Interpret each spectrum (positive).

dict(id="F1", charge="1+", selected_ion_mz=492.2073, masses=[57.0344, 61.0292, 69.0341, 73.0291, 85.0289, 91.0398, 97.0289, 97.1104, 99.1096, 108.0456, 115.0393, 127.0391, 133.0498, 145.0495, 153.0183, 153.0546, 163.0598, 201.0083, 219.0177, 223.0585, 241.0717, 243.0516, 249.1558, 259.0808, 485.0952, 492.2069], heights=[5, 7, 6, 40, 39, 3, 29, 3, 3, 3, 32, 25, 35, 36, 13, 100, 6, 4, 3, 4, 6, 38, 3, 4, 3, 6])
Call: The ion is C21H34NO12+. Estimated probability 1.00. Retention 3.9 min.
Assigned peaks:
57.0344 C3H5O+
61.0292 C2H5O2+
69.0341 C4H5O+
73.0291 C3H5O2+
85.0289 C4H5O2+
97.0289 C5H5O2+
115.0393 C5H7O3+
127.0391 C6H7O3+
133.0498 C5H9O4+
145.0495 C6H9O4+
153.0183 C7H5O4+
153.0546 C8H9O3+
163.0598 C6H11O5+
241.0717 C11H13O6+
243.0516 C13H9NO4+•
259.0808 C11H15O7+
492.2069 C21H34NO12+ precursor

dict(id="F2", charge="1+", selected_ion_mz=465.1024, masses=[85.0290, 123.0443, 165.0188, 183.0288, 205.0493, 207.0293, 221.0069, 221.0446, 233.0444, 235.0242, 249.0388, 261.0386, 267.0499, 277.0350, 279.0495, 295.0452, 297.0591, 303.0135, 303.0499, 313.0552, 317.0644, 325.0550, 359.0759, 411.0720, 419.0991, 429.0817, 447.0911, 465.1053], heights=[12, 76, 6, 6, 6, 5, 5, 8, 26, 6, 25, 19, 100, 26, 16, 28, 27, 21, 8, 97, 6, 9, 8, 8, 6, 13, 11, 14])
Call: The ion is C21H21O12+. Likely class: Flavonoids. Estimated probability 0.99. Retention 3.1 min.
Assigned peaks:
85.0290 C4H5O2+
123.0443 C7H7O2+
165.0188 C8H5O4+
183.0288 C8H7O5+
205.0493 C11H9O4+
207.0293 C10H7O5+
221.0446 C11H9O5+
233.0444 C12H9O5+
235.0242 C11H7O6+
249.0388 C12H9O6+
261.0386 C13H9O6+
267.0499 C12H11O7+
277.0350 C13H9O7+
279.0495 C13H11O7+
295.0452 C13H11O8+
303.0499 C15H11O7+
313.0552 C13H13O9+
317.0644 C16H13O7+
325.0550 C14H13O9+
359.0759 C18H15O8+
411.0720 C21H15O9+ (loss of 3 H2O)
419.0991 C20H19O10+ (loss of CH2O2)
429.0817 C21H17O10+ (loss of 2 H2O)
447.0911 C21H19O11+ (loss of H2O)
465.1053 C21H21O12+ precursor

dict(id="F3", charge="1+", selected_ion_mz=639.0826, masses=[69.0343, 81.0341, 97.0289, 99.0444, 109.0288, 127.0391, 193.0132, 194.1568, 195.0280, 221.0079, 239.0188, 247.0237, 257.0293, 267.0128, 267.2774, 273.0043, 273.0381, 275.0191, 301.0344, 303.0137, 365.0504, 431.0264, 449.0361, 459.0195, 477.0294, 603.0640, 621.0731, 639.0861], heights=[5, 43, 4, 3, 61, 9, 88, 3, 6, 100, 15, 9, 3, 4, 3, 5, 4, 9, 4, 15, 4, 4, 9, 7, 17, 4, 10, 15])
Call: Formula only (level 4): ion C26H23O19+; adduct uncertain. Retention 3.5 min.
Assigned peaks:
69.0343 C4H5O+
81.0341 C5H5O+
109.0288 C6H5O2+
127.0391 C6H7O3+
193.0132 C9H5O5+
195.0280 C9H7O5+
239.0188 C10H7O7+
247.0237 C12H7O6+
275.0191 C13H7O7+
365.0504 C16H13O10+
449.0361 C19H13O13+
459.0195 C20H11O13+
477.0294 C20H13O14+
603.0640 C26H19O17+ (loss of 2 H2O)
621.0731 C26H21O18+ (loss of H2O)
639.0861 C26H23O19+ precursor

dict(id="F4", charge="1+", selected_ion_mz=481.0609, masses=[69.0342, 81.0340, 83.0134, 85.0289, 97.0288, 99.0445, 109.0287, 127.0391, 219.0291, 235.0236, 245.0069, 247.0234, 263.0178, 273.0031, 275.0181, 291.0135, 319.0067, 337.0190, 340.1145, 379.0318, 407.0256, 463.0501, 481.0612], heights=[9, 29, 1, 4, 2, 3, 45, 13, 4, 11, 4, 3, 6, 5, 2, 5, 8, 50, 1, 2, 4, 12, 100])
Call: The ion is C20H17O14+. Estimated probability 0.96. Retention 3.7 min.
Assigned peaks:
69.0342 C4H5O+
81.0340 C5H5O+
85.0289 C4H5O2+
97.0288 C5H5O2+
99.0445 C5H7O2+
109.0287 C6H5O2+
127.0391 C6H7O3+
219.0291 C11H7O5+
235.0236 C11H7O6+
247.0234 C12H7O6+
263.0178 C12H7O7+
291.0135 C13H7O8+
337.0190 C14H9O10+
407.0256 C17H11O12+ (loss of C3H6O2)
463.0501 C20H15O13+ (loss of H2O)
481.0612 C20H17O14+ precursor

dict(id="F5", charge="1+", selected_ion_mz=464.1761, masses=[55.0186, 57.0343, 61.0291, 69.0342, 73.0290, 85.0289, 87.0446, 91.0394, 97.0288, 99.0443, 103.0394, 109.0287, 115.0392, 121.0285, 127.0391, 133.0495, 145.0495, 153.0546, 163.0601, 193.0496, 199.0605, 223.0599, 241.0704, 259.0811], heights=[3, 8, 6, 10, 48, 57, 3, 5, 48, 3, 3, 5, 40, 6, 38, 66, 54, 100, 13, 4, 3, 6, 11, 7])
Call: Level 2: Gaultherin | C19H26O12 | [M+NH4]+ | COC(=O)c1ccccc1OC1OC(COC2OCC(O)C(O)C2O)C(O)C(O)C1O A positional isomer or stereoisomer could give the same spectrum. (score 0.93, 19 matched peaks). Retention 3.9 min.
Assigned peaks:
57.0343 C3H5O+
61.0291 C2H5O2+
69.0342 C4H5O+
73.0290 C3H5O2+
85.0289 C4H5O2+
87.0446 C4H7O2+
91.0394 C3H7O3+
97.0288 C5H5O2+
99.0443 C5H7O2+
109.0287 C6H5O2+
115.0392 C5H7O3+
121.0285 C7H5O2+
127.0391 C6H7O3+
133.0495 C5H9O4+
145.0495 C6H9O4+
153.0546 C8H9O3+
163.0601 C6H11O5+
193.0496 C10H9O4+
199.0605 C9H11O5+
223.0599 C11H11O5+
241.0704 C11H13O6+
259.0811 C11H15O7+

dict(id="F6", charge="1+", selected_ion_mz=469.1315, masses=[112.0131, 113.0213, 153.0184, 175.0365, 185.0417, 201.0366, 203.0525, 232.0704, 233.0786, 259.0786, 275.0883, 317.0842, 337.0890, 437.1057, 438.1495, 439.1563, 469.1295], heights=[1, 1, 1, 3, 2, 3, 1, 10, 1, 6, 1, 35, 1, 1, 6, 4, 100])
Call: Ion C19H26NaO12+, likely [M+Na]+ of C19H26O12; structure open. Estimated probability 1.00. Retention 3.8 min.
Assigned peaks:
175.0365 C8H8NaO3+
185.0417 C6H10NaO5+
201.0366 C6H10NaO6+
203.0525 C6H12NaO6+
232.0704 C11H13NaO4+•
259.0786 C9H16NaO7+
317.0842 C11H18NaO9+
469.1295 C19H26NaO12+ precursor

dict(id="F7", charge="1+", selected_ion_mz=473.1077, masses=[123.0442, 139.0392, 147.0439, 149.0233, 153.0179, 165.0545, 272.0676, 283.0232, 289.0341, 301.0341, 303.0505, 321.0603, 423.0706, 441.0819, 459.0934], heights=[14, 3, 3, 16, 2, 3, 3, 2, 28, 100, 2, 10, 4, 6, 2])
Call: Best ion formula, uncertain: C23H21O11+. Estimated probability 0.64. Retention 3.8 min.
Assigned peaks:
123.0442 C7H7O2+
149.0233 C8H5O3+
289.0341 C14H9O7+
301.0341 C15H9O7+
321.0603 C15H13O8+
423.0706 C22H15O9+ (loss of CH6O2)
441.0819 C22H17O10+ (loss of CH4O)

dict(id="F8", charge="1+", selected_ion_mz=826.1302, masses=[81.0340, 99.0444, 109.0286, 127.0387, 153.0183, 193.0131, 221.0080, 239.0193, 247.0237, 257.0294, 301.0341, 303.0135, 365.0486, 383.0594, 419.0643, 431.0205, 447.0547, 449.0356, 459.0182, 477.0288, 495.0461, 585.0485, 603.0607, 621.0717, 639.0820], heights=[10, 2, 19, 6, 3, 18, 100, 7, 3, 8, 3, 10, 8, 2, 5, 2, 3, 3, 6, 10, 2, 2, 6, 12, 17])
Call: Ion C33H32NO24+, likely [M+NH4]+ of C33H28O24; structure open. Likely class: Tannins. Estimated probability 0.97. Retention 3.5 min.
Candidates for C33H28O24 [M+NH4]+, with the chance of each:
0.12 O=C(OC1OC(CO)C2OC(=O)C34CC(=O)C(O)(OC35C(=O)OC3C(O)COC35O)C3(O)Oc5c(O)c(O)cc(c5C34)C(=O)OC1C2O)c1cc(O)c(O)c(O)c1
0.88 not listed
Assigned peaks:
81.0340 C5H5O+
109.0286 C6H5O2+
127.0387 C6H7O3+
193.0131 C9H5O5+
239.0193 C10H7O7+
257.0294 C10H9O8+
459.0182 C20H11O13+
477.0288 C20H13O14+
603.0607 C26H19O17+
621.0717 C26H21O18+
639.0820 C26H23O19+

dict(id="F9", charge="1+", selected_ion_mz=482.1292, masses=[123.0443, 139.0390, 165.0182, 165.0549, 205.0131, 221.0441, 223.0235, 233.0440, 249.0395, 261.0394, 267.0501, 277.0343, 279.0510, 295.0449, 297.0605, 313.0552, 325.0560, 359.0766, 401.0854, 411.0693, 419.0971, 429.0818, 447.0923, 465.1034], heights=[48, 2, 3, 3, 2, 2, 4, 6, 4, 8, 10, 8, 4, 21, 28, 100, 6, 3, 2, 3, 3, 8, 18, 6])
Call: Ion C21H24NO12+, likely [M+NH4]+ of C21H20O12; structure open. Estimated probability 0.99. Retention 3.1 min.
Assigned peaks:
123.0443 C7H7O2+
223.0235 C10H7O6+
233.0440 C12H9O5+
249.0395 C12H9O6+
261.0394 C13H9O6+
267.0501 C12H11O7+
277.0343 C13H9O7+
295.0449 C13H11O8+
297.0605 C13H13O8+
313.0552 C13H13O9+
325.0560 C14H13O9+
429.0818 C21H17O10+ (loss of 2 H2O + NH3)
447.0923 C21H19O11+ (loss of H2O + NH3)
465.1034 C21H21O12+ (loss of NH3)

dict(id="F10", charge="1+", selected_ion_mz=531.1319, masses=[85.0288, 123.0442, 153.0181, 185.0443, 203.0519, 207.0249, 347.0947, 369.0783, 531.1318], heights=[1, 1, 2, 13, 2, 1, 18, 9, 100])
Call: Ion C20H28NaO15+, likely [M+Na]+ of C20H28O15; structure open. Estimated probability 0.97. Retention 3.3 min.
Assigned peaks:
123.0442 C7H7O2+
153.0181 C7H5O4+
185.0443 C8H9O5+
203.0519 C6H12NaO6+
347.0947 C12H20NaO10+
369.0783 C14H18NaO10+
531.1318 C20H28NaO15+ precursor

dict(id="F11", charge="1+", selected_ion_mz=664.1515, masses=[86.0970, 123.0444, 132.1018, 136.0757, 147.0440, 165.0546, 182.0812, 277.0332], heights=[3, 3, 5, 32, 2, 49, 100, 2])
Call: Level 4: C29H30NO17+. Retention 2.3 min.
Assigned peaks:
165.0546 C9H9O3+
182.0812 C9H12NO3+

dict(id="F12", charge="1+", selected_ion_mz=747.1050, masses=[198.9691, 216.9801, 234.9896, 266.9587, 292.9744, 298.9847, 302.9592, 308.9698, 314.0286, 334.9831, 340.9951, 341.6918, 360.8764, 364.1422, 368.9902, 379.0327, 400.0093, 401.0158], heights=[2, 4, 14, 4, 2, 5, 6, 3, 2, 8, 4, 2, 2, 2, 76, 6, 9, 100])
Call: Not annotated. Retention 2.8 min.

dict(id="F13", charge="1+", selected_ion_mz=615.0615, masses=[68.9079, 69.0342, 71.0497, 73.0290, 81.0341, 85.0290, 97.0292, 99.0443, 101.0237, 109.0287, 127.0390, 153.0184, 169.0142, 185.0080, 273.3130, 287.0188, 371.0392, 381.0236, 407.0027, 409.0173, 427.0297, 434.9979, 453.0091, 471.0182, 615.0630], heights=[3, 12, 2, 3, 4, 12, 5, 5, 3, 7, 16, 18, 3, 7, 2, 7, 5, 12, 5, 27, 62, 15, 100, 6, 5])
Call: The ion is C27H19O17+. Likely class: Tannins. Estimated probability 0.96. Retention 3.5 min.
Assigned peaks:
69.0342 C4H5O+
81.0341 C5H5O+
85.0290 C4H5O2+
97.0292 C5H5O2+
99.0443 C5H7O2+
109.0287 C6H5O2+
127.0390 C6H7O3+
153.0184 C7H5O4+
185.0080 C7H5O6+
371.0392 C18H11O9+
427.0297 C20H11O11+
471.0182 C21H11O13+
615.0630 C27H19O17+ precursor

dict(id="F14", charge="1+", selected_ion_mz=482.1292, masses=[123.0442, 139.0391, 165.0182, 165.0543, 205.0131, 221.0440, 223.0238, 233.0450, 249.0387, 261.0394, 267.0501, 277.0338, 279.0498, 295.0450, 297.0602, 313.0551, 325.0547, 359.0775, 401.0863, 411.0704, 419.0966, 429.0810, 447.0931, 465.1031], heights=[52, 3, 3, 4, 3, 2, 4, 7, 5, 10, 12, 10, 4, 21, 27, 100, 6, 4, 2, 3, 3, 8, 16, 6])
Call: Ion C21H24NO12+, likely [M+NH4]+ of C21H20O12; structure open. Estimated probability 0.99. Retention 2.0 min.
Assigned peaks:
123.0442 C7H7O2+
233.0450 C12H9O5+
249.0387 C12H9O6+
261.0394 C13H9O6+
267.0501 C12H11O7+
277.0338 C13H9O7+
295.0450 C13H11O8+
297.0602 C13H13O8+
313.0551 C13H13O9+
325.0547 C14H13O9+
359.0775 C18H15O8+
429.0810 C21H17O10+ (loss of 2 H2O + NH3)
447.0931 C21H19O11+ (loss of H2O + NH3)
465.1031 C21H21O12+ (loss of NH3)

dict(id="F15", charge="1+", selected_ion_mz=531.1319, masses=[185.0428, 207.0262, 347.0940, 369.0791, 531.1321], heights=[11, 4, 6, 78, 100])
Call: Ion C20H28NaO15+, likely [M+Na]+ of C20H28O15; structure open. Estimated probability 0.99. Retention 2.0 min.
Assigned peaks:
185.0428 C6H10NaO5+
207.0262 C8H8NaO5+
347.0940 C12H20NaO10+
369.0791 C14H18NaO10+
531.1321 C20H28NaO15+ precursor

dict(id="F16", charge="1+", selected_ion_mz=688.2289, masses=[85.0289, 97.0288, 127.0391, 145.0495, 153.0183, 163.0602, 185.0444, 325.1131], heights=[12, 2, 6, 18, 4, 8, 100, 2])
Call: Ion C26H42NO20+, likely [M+NH4]+ of C26H38O20; structure open. Estimated probability 0.99. Retention 3.4 min.
Assigned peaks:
85.0289 C4H5O2+
127.0391 C6H7O3+
145.0495 C6H9O4+
153.0183 C7H5O4+
163.0602 C6H11O5+
185.0444 C8H9O5+

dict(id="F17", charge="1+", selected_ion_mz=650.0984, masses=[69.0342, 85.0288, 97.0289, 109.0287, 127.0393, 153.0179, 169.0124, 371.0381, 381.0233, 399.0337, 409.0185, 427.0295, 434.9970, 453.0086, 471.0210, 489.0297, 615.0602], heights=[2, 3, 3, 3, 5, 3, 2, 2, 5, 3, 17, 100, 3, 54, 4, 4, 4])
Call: Ion C27H24NO18+, likely [M+NH4]+ of C27H20O18; structure open. Estimated probability 0.98. Retention 3.6 min.
Assigned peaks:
127.0393 C6H7O3+
427.0295 C20H11O11+

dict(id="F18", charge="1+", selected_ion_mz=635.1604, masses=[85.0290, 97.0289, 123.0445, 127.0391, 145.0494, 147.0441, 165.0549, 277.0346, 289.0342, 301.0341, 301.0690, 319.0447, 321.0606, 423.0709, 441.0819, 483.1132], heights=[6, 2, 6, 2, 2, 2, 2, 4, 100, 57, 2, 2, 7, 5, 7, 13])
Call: Ion C29H31O16+, likely [M+H]+ of C29H30O16; structure open. Estimated probability 0.96. Retention 2.9 min.
Assigned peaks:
85.0290 C4H5O2+
123.0445 C7H7O2+
277.0346 C13H9O7+
289.0342 C14H9O7+
301.0341 C15H9O7+
321.0606 C15H13O8+
423.0709 C22H15O9+
441.0819 C22H17O10+
483.1132 C21H23O13+

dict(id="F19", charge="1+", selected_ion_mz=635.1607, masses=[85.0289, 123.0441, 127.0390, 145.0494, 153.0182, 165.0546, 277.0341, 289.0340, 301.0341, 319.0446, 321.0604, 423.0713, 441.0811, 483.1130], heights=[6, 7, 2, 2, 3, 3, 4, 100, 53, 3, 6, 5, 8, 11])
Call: Ion C29H31O16+, likely [M+H]+ of C29H30O16; structure open. Estimated probability 0.96. Retention 1.9 min.
Assigned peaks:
85.0289 C4H5O2+
123.0441 C7H7O2+
289.0340 C14H9O7+
301.0341 C15H9O7+
321.0604 C15H13O8+
423.0713 C22H15O9+
441.0811 C22H17O10+
483.1130 C21H23O13+

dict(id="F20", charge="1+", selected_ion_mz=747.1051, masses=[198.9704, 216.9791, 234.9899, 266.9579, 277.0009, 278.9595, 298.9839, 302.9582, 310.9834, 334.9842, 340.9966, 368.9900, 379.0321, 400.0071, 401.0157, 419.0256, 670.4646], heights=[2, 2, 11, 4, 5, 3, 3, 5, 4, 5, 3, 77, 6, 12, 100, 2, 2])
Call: Unknown. Retention 3.3 min.

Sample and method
Species: Rosa carolina
Acquired on: Orbitrap Fusion
Sample: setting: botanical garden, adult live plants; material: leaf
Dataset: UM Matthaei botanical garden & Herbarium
